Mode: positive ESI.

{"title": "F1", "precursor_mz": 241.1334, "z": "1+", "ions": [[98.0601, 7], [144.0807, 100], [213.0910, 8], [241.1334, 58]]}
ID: Likely formula C15H16N2O ([M+H]+, ion C15H17N2O+). Class: Indoles and derivatives. Estimated probability 0.74. Observed at 4.4 min.
Chance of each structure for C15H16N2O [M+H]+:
- 2,4,6,7,12,12b-hexahydro-1H-indolo[2,3-a]quinolizin-3-one, O=C1CCC2c3[nH]c4ccccc4c3CCN2C1 (0.11)
- N-[2-(1H-indol-3-yl)ethyl]pent-4-ynamide, C#CCCC(=O)NCCc1c[nH]c2ccccc12 (0.04)
- something else (0.85)
Peaks:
- 241.1334: C15H17N2O+ precursor
- 144.0807: C10H10N+ (loss of C5H7NO)
- 98.0601: C5H8NO+

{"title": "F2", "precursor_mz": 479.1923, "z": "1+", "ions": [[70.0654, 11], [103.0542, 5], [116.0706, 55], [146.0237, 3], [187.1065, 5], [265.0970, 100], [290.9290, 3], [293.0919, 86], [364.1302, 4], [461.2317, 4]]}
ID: [M+H]+ of C25H26N4O6; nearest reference CC(NC(=O)C(Cc1ccccc1)n1c(=O)[nH]c2ccccc2c1=O)C(=O)N1CCCC1C(=O)O, or a close isomer. Observed at 4.4 min.
Peaks:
- 293.0919: C17H13N2O3+
- 265.0970: C16H13N2O2+
- 116.0706: C5H10NO2+
- 103.0542: C8H7+

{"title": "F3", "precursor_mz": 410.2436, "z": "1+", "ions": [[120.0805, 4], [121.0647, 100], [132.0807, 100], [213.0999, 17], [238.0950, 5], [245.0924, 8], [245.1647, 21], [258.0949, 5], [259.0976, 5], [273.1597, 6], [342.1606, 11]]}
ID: Likely formula C24H31N3O3 ([M+H]+, ion C24H32N3O3+). Class: Carboxylic acids and derivatives. Estimated probability 0.96. Observed at 4.4 min.
Chance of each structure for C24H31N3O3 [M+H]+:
- COc1ccc(CNC(=O)C(CC(C)C)NC(=O)C2Cc3ccccc3CN2)cc1 (0.07)
- CCC(C)C(NC(=O)C1Cc2ccccc2CN1)C(=O)NCc1ccc(OC)cc1 (0.03)
- something else (0.90)
Peaks:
- 273.1597: C16H21N2O2+
- 245.1647: C15H21N2O+
- 245.0924: C13H13N2O3+
- 132.0807: C9H10N+
- 121.0647: C8H9O+

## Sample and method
MS platform: Q Exactive
Preparation in this study: Natural product library mixture, with and without UV exposure, analysed by LC-MS on a Q Exactive.
Treatment: no UV (control)
Material: natural products mixture
Title: NIH Natural products mixture exposed to UV light
Accession: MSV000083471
